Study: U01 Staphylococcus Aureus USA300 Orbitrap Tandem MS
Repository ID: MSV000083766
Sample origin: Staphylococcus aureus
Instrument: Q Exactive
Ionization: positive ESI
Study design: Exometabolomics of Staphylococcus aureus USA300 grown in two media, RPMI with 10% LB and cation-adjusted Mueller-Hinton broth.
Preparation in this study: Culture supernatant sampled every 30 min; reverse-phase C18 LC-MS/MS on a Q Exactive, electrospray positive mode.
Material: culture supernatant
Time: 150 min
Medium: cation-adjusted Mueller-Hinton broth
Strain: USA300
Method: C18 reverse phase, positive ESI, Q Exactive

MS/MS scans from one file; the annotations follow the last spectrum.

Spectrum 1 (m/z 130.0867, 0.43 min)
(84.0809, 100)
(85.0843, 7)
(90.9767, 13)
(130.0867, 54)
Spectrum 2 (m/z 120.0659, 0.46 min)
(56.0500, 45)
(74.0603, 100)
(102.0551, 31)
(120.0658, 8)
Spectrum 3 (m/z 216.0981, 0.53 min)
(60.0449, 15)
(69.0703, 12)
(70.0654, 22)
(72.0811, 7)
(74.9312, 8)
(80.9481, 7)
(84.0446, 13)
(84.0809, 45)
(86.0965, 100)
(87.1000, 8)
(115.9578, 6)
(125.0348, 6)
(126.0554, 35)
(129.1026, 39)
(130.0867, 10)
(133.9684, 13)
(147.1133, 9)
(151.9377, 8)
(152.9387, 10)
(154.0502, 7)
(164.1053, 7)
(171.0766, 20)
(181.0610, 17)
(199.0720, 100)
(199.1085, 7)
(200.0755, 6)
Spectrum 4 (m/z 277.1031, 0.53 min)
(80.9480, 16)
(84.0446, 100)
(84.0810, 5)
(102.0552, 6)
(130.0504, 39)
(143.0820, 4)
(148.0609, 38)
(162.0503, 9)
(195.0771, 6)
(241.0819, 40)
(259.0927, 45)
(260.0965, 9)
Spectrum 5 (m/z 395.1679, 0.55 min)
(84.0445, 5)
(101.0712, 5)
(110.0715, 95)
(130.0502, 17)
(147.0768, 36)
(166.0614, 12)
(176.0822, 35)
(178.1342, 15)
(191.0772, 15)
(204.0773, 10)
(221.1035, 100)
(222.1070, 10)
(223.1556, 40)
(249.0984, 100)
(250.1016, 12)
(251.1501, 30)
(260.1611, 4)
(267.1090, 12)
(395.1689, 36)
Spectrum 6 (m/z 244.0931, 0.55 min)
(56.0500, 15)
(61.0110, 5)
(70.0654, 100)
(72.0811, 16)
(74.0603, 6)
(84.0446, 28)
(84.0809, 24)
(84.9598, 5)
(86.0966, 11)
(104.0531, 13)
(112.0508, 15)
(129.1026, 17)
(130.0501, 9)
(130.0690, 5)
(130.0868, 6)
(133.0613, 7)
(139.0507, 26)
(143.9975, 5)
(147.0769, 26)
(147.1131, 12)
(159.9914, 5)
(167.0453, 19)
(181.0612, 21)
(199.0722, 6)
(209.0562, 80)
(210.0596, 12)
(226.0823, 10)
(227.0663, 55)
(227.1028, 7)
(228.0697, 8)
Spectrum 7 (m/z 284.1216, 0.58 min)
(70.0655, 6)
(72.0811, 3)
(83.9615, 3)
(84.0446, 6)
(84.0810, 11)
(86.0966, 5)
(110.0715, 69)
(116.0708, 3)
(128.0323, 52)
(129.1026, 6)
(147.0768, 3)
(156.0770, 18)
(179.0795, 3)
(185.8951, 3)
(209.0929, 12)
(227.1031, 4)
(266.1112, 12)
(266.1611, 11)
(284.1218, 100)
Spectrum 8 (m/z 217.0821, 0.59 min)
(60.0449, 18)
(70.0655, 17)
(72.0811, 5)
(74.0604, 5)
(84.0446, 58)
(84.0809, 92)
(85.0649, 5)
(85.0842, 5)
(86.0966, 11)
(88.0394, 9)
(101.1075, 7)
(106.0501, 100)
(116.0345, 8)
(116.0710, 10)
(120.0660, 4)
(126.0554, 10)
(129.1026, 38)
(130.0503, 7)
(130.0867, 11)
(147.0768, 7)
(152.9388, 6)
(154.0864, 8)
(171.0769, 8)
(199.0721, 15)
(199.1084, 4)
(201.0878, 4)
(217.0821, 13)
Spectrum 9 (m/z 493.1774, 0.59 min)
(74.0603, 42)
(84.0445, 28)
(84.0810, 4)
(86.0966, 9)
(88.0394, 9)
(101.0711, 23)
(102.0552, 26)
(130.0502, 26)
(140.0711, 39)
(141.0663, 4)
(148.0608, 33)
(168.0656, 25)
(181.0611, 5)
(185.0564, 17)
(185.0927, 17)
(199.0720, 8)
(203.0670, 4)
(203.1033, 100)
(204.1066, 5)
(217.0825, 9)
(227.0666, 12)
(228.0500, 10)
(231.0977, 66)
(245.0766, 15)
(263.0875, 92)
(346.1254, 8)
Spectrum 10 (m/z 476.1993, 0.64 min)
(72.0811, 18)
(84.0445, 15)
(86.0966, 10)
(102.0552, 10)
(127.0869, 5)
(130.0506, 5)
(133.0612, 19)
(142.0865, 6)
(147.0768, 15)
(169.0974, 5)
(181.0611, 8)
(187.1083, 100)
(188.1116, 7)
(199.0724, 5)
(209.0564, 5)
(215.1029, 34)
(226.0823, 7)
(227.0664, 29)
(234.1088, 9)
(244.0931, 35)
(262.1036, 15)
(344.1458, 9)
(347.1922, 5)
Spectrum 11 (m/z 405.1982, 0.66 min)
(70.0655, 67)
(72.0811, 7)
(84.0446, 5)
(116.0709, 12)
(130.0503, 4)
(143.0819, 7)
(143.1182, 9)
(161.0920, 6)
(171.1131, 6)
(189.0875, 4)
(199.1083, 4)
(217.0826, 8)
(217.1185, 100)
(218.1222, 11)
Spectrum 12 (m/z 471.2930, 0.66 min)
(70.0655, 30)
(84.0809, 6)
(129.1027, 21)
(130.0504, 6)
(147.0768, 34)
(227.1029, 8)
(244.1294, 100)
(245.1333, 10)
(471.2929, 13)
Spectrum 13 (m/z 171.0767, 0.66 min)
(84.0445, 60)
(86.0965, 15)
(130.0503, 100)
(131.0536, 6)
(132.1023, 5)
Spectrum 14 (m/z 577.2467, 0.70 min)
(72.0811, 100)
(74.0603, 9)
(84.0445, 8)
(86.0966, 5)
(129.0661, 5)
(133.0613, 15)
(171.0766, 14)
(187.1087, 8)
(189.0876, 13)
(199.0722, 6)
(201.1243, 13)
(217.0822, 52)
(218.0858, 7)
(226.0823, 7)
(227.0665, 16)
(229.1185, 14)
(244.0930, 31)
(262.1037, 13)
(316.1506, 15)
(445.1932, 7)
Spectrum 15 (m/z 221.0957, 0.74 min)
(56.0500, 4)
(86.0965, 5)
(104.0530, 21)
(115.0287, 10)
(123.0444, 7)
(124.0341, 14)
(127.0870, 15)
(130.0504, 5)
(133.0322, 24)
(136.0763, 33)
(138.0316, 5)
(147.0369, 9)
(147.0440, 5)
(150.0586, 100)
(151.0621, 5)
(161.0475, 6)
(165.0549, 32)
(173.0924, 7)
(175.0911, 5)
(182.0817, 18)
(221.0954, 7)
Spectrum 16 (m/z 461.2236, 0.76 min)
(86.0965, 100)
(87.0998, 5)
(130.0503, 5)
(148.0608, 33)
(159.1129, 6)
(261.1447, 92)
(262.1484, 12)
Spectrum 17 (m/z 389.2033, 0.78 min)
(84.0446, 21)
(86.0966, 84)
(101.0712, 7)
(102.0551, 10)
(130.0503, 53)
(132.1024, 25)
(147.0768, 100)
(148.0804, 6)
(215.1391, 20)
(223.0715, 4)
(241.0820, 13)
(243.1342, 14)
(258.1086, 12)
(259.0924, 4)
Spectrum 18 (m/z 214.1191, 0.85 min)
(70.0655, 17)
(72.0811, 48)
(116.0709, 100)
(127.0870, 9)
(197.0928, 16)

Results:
1 (130.0867): Ion C6H12NO2+, likely [M+H]+ of C6H11NO2; structure open. Likely class: Carboxylic acids and derivatives. Confidence 0.93.
Annotated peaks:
- m/z 130.0867 precursor
- m/z 84.0809 C5H10N+ (loss of CH2O2)
Possible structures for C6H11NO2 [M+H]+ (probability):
- Pipecolic acid, O=C(O)C1CCCCN1 (11%)
- other (89%)
2 (120.0659): Ion C4H10NO3+, likely [M+H]+ of C4H9NO3; structure open. Likely class: Carboxylic acids and derivatives. Confidence 1.00.
Annotated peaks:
- m/z 120.0658 precursor
- m/z 102.0551 C4H8NO2+ (loss of H2O)
- m/z 74.0603 C3H8NO+ (loss of CH2O2)
- m/z 56.0500 C3H6N+ (loss of CH2O2 + H2O)
Possible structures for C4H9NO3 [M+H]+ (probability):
- threonine, CC(O)C(N)C(=O)O (16%)
- other (84%)
3 (216.0981): The ion is C8H14N3O4+. Confidence 0.97.
Annotated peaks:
- m/z 199.0720 C8H11N2O4+ (loss of NH3)
- m/z 181.0610 C8H9N2O3+ (loss of H2O + NH3)
- m/z 171.0766 C7H11N2O3+ (loss of CH3NO)
- m/z 154.0502 C7H8NO3+ (loss of CH6N2O)
- m/z 130.0867 C6H12NO2+ (loss of C2H2N2O2)
- m/z 129.1026 C6H13N2O+ (loss of C2HNO3)
- m/z 126.0554 C6H8NO2+ (loss of C2H6N2O2)
- m/z 125.0348 C5H5N2O2+ (loss of C3H9NO2)
- m/z 86.0965 C5H12N+
- m/z 84.0809 C5H10N+
- m/z 84.0446 C4H6NO+
- m/z 72.0811 C4H10N+
- m/z 70.0654 C4H8N+
- m/z 69.0703 C5H9+
- m/z 60.0449 C2H6NO+
4 (277.1031): Ion C10H17N2O7+, likely [M+H]+ of C10H16N2O7; structure open.
Annotated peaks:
- m/z 259.0927 C10H15N2O6+ (loss of H2O)
- m/z 241.0819 C10H13N2O5+ (loss of 2 H2O)
- m/z 195.0771 C9H11N2O3+ (loss of CH6O4)
- m/z 148.0609 C5H10NO4+
- m/z 143.0820 C6H11N2O2+
- m/z 130.0504 C5H8NO3+
- m/z 102.0552 C4H8NO2+
- m/z 84.0810 C5H10N+
- m/z 84.0446 C4H6NO+
Possible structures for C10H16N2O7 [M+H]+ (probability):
- Glu-glu, NC(CCC(=O)O)C(=O)NC(CCC(=O)O)C(=O)O (19%)
- .gamma.-Glutamyl-L-glutamic Acid, NC(CCC(=O)NC(CCC(=O)O)C(=O)O)C(=O)O (4%)
- other (77%)
5 (395.1679): Ion C16H23N6O6+, likely [M+H]+ of C16H22N6O6; structure open. Likely class: Polypeptides. Confidence 0.90.
Annotated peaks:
- m/z 395.1689 precursor
- m/z 267.1090 C11H15N4O4+
- m/z 249.0984 C11H13N4O3+
- m/z 223.1556 C11H19N4O+
- m/z 221.1035 C10H13N4O2+
- m/z 204.0773 C10H10N3O2+
- m/z 191.0772 C5H11N4O4+
- m/z 178.1342 C10H16N3+
- m/z 176.0822 C9H10N3O+
- m/z 166.0614 C7H8N3O2+
- m/z 147.0768 C5H11N2O3+
- m/z 130.0502 C5H8NO3+
- m/z 110.0715 C5H8N3+
- m/z 101.0712 C4H9N2O+
- m/z 84.0445 C4H6NO+
Possible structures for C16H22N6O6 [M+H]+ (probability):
- NC(=O)CCC(NC(=O)C(Cc1cnc[nH]1)NC(=O)C1CCC(=O)N1)C(=O)O (in silico) (21%)
- other (79%)
6 (244.0931): Best ion formula, uncertain: C9H14N3O5+.
Annotated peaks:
- m/z 227.0663 C9H11N2O5+ (loss of NH3)
- m/z 226.0823 C9H12N3O4+ (loss of H2O)
- m/z 209.0562 C9H9N2O4+ (loss of H2O + NH3)
- m/z 199.0722 C8H11N2O4+ (loss of CH3NO)
- m/z 181.0612 C8H9N2O3+ (loss of CH5NO2)
- m/z 167.0453 C7H7N2O3+ (loss of C2H7NO2)
- m/z 147.0769 C5H11N2O3+ (loss of C4H3NO2)
- m/z 139.0507 C6H7N2O2+
- m/z 133.0613 C4H9N2O3+
- m/z 130.0868 C6H12NO2+
- m/z 130.0501 C5H8NO3+
- m/z 129.1026 C6H13N2O+
- m/z 112.0508 C4H6N3O+
- m/z 86.0966 C5H12N+
- m/z 84.0809 C5H10N+
- m/z 84.0446 C4H6NO+
- m/z 74.0603 C3H8NO+
- m/z 72.0811 C4H10N+
- m/z 70.0654 C4H8N+
- m/z 56.0500 C3H6N+
7 (284.1216): Ion C10H19N3NaO5+, likely [M+Na]+ of C10H19N3O5; structure open. Another ion of the same compound would help confirm this.
Annotated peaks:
- m/z 284.1218 precursor
- m/z 266.1112 C10H17N3NaO4+ (loss of H2O)
- m/z 227.1031 C10H15N2O4+ (loss of H4NNaO)
- m/z 209.0929 C10H13N2O3+ (loss of H6NNaO2)
- m/z 179.0795 C7H12N2NaO2+
- m/z 156.0770 C6H10N3O2+
- m/z 147.0768 C5H11N2O3+
- m/z 129.1026 C6H13N2O+
- m/z 128.0323 C3H7NNaO3+
- m/z 116.0708 C5H10NO2+
- m/z 110.0715 C5H8N3+
- m/z 86.0966 C5H12N+
- m/z 84.0810 C5H10N+
- m/z 84.0446 C4H6NO+
- m/z 72.0811 C4H10N+
- m/z 70.0655 C4H8N+
8 (217.0821): The ion is C8H13N2O5+. Likely class: Carboxylic acids and derivatives. Confidence 1.00.
Annotated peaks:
- m/z 217.0821 precursor
- m/z 199.0721 C8H11N2O4+ (loss of H2O)
- m/z 171.0769 C7H11N2O3+ (loss of CH2O2)
- m/z 147.0768 C5H11N2O3+ (loss of C3H2O2)
- m/z 130.0867 C6H12NO2+ (loss of C2HNO3)
- m/z 130.0503 C5H8NO3+ (loss of C3H5NO2)
- m/z 129.1026 C6H13N2O+ (loss of C2O4)
- m/z 126.0554 C6H8NO2+ (loss of C2H5NO3)
- m/z 120.0660 C4H10NO3+ (loss of C4H3NO2)
- m/z 116.0710 C5H10NO2+
- m/z 116.0345 C4H6NO3+
- m/z 106.0501 C3H8NO3+
- m/z 101.1075 C5H13N2+
- m/z 88.0394 C3H6NO2+
- m/z 86.0966 C5H12N+
- m/z 85.0649 C5H9O+
- m/z 84.0809 C5H10N+
- m/z 84.0446 C4H6NO+
- m/z 74.0604 C3H8NO+
- m/z 72.0811 C4H10N+
- m/z 70.0655 C4H8N+
- m/z 60.0449 C2H6NO+
9 (493.1774): Ion C18H29N4O12+, likely [M+H]+ of C18H28N4O12; structure open. Confidence 0.99.
Annotated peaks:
- m/z 346.1254 C13H20N3O8+
- m/z 263.0875 C9H15N2O7+
- m/z 245.0766 C9H13N2O6+
- m/z 231.0977 C9H15N2O5+
- m/z 228.0500 C9H10NO6+
- m/z 227.0666 C9H11N2O5+
- m/z 217.0825 C8H13N2O5+
- m/z 203.1033 C8H15N2O4+
- m/z 203.0670 C7H11N2O5+
- m/z 199.0720 C8H11N2O4+
- m/z 185.0927 C8H13N2O3+
- m/z 185.0564 C7H9N2O4+
- m/z 181.0611 C8H9N2O3+
- m/z 168.0656 C8H10NO3+
- m/z 148.0608 C5H10NO4+
- m/z 141.0663 C6H9N2O2+
- m/z 140.0711 C7H10NO2+
- m/z 130.0502 C5H8NO3+
- m/z 102.0552 C4H8NO2+
- m/z 101.0711 C4H9N2O+
- m/z 88.0394 C3H6NO2+
- m/z 86.0966 C5H12N+
- m/z 84.0810 C5H10N+
- m/z 84.0445 C4H6NO+
- m/z 74.0603 C3H8NO+
Possible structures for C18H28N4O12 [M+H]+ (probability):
- CC(O)C(N)C(=O)NC(CCC(=O)O)C(=O)NC(CC(=O)O)C(=O)NC(CCC(=O)O)C(=O)O (in silico) (18%)
- other (82%)
10 (476.1993): Ion C18H30N5O10+, likely [M+H]+ of C18H29N5O10; structure open. Likely class: Polypeptides. Confidence 0.97.
Annotated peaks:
- m/z 347.1922 C14H27N4O6+
- m/z 344.1458 C14H22N3O7+
- m/z 262.1036 C9H16N3O6+
- m/z 244.0931 C9H14N3O5+
- m/z 234.1088 C8H16N3O5+
- m/z 227.0664 C9H11N2O5+
- m/z 226.0823 C9H12N3O4+
- m/z 215.1029 C9H15N2O4+
- m/z 209.0564 C9H9N2O4+
- m/z 199.0724 C8H11N2O4+
- m/z 187.1083 C8H15N2O3+
- m/z 181.0611 C8H9N2O3+
- m/z 169.0974 C8H13N2O2+
- m/z 147.0768 C5H11N2O3+
- m/z 142.0865 C7H12NO2+
- m/z 133.0612 C4H9N2O3+
- m/z 130.0506 C5H8NO3+
- m/z 127.0869 C6H11N2O+
- m/z 102.0552 C4H8NO2+
- m/z 86.0966 C5H12N+
- m/z 84.0445 C4H6NO+
- m/z 72.0811 C4H10N+
Possible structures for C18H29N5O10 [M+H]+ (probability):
- CC(C)C(NC(=O)C(N)CC(=O)O)C(=O)NC(CCC(=O)O)C(=O)NC(CC(N)=O)C(=O)O (in silico) (20%)
- other (80%)
11 (405.1982): Ion C16H29N4O8+, likely [M+H]+ of C16H28N4O8; structure open. Likely class: Polypeptides. Confidence 0.99.
Annotated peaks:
- m/z 217.1185 C9H17N2O4+
- m/z 217.0826 C8H13N2O5+
- m/z 199.1083 C9H15N2O3+
- m/z 189.0875 C7H13N2O4+
- m/z 171.1131 C8H15N2O2+
- m/z 161.0920 C6H13N2O3+
- m/z 143.1182 C7H15N2O+
- m/z 143.0819 C6H11N2O2+
- m/z 130.0503 C5H8NO3+
- m/z 116.0709 C5H10NO2+
- m/z 84.0446 C4H6NO+
- m/z 72.0811 C4H10N+
- m/z 70.0655 C4H8N+
Possible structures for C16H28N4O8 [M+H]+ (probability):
- CC(O)C(NC(=O)C1CCCN1C(=O)C(NC(=O)C(N)CO)C(C)O)C(=O)O (in silico) (18%)
- other (82%)
12 (471.2930): The ion is C21H39N6O6+. Likely class: Carboxylic acids and derivatives.
Annotated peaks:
- m/z 471.2929 precursor
- m/z 244.1294 C10H18N3O4+
- m/z 227.1029 C10H15N2O4+
- m/z 147.0768 C5H11N2O3+
- m/z 130.0504 C5H8NO3+
- m/z 129.1027 C6H13N2O+
- m/z 84.0809 C5H10N+
- m/z 70.0655 C4H8N+
13 (171.0767): The ion is C7H11N2O3+. Likely class: Carboxylic acids and derivatives. Possibly formed in the source. Confidence 1.00.
Annotated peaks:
- m/z 130.0503 C5H8NO3+ (loss of C2H3N)
- m/z 84.0445 C4H6NO+ (loss of C3H5NO2)
14 (577.2467): Ion C22H37N6O12+, likely [M+H]+ of C22H36N6O12; structure open. Confidence 0.91.
Annotated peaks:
- m/z 445.1932 C18H29N4O9+
- m/z 316.1506 C13H22N3O6+
- m/z 262.1037 C9H16N3O6+
- m/z 244.0930 C9H14N3O5+
- m/z 229.1185 C10H17N2O4+
- m/z 227.0665 C9H11N2O5+
- m/z 226.0823 C9H12N3O4+
- m/z 217.0822 C8H13N2O5+
- m/z 201.1243 C9H17N2O3+
- m/z 189.0876 C7H13N2O4+
- m/z 187.1087 C8H15N2O3+
- m/z 171.0766 C7H11N2O3+
- m/z 133.0613 C4H9N2O3+
- m/z 129.0661 C5H9N2O2+
- m/z 86.0966 C5H12N+
- m/z 84.0445 C4H6NO+
- m/z 74.0603 C3H8NO+
- m/z 72.0811 C4H10N+
Possible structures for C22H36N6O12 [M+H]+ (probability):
- CC(C)C(NC(=O)C(CC(=O)O)NC(=O)C(N)C(C)O)C(=O)NC(CCC(=O)O)C(=O)NC(CC(N)=O)C(=O)O (in silico) (10%)
- other (90%)
15 (221.0957): Ion C8H17N2O3S+, likely [M+H]+ of C8H16N2O3S; structure open. Likely class: Carboxylic acids and derivatives. Confidence 1.00.
Annotated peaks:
- m/z 221.0954 precursor
- m/z 175.0911 C7H15N2OS+ (loss of CH2O2)
- m/z 173.0924 C7H13N2O3+ (loss of CH4S)
- m/z 150.0586 C5H12NO2S+ (loss of C3H5NO)
- m/z 136.0763 C8H10NO+ (loss of H7NO2S)
- m/z 133.0322 C5H9O2S+ (loss of C3H8N2O)
- m/z 130.0504 C5H8NO3+ (loss of C3H9NS)
- m/z 127.0870 C6H11N2O+ (loss of C2H6O2S)
- m/z 124.0341 C7H8S+•
- m/z 123.0444 C7H7O2+ (loss of CH10N2OS)
- m/z 104.0530 C4H10NS+
- m/z 86.0965 C5H12N+
- m/z 56.0500 C3H6N+
Possible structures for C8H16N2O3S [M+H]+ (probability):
- Alanyl-methionine, CSCCC(NC(=O)C(C)N)C(=O)O (44%)
- other (56%)
16 (461.2236): Ion C19H33N4O9+, likely [M+H]+ of C19H32N4O9; structure open. Confidence 0.99.
Annotated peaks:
- m/z 261.1447 C11H21N2O5+
- m/z 159.1129 C7H15N2O2+
- m/z 148.0608 C5H10NO4+
- m/z 130.0503 C5H8NO3+
- m/z 86.0965 C5H12N+
17 (389.2033): Ion C16H29N4O7+, likely [M+H]+ of C16H28N4O7; structure open. Confidence 0.99.
Annotated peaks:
- m/z 259.0924 C10H15N2O6+
- m/z 258.1086 C10H16N3O5+
- m/z 243.1342 C11H19N2O4+
- m/z 241.0820 C10H13N2O5+
- m/z 215.1391 C10H19N2O3+
- m/z 147.0768 C5H11N2O3+
- m/z 132.1024 C6H14NO2+
- m/z 130.0503 C5H8NO3+
- m/z 102.0551 C4H8NO2+
- m/z 101.0712 C4H9N2O+
- m/z 86.0966 C5H12N+
- m/z 84.0446 C4H6NO+
Possible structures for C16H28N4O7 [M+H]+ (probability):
- Leu-Glu-Gln, CC(C)CC(N)C(=O)NC(CCC(=O)O)C(=O)NC(CCC(N)=O)C(=O)O (9%)
- Ile-Glu-Gln, CCC(C)C(N)C(=O)NC(CCC(=O)O)C(=O)NC(CCC(N)=O)C(=O)O (6%)
- other (85%)
18 (214.1191): Ion C9H16N3O3+, likely [M+H]+ of C9H15N3O3; structure open.
Annotated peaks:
- m/z 197.0928 C9H13N2O3+ (loss of NH3)
- m/z 127.0870 C6H11N2O+ (loss of C3H5NO2)
- m/z 116.0709 C5H10NO2+ (loss of C4H6N2O)
- m/z 72.0811 C4H10N+
- m/z 70.0655 C4H8N+
Possible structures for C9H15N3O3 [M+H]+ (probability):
- 2-[(2S,5S)-3,6-dioxo-5-propan-2-ylpiperazin-2-yl]acetamide, CC(C)C1NC(=O)C(CC(N)=O)NC1=O (in silico) (12%)
- other (88%)
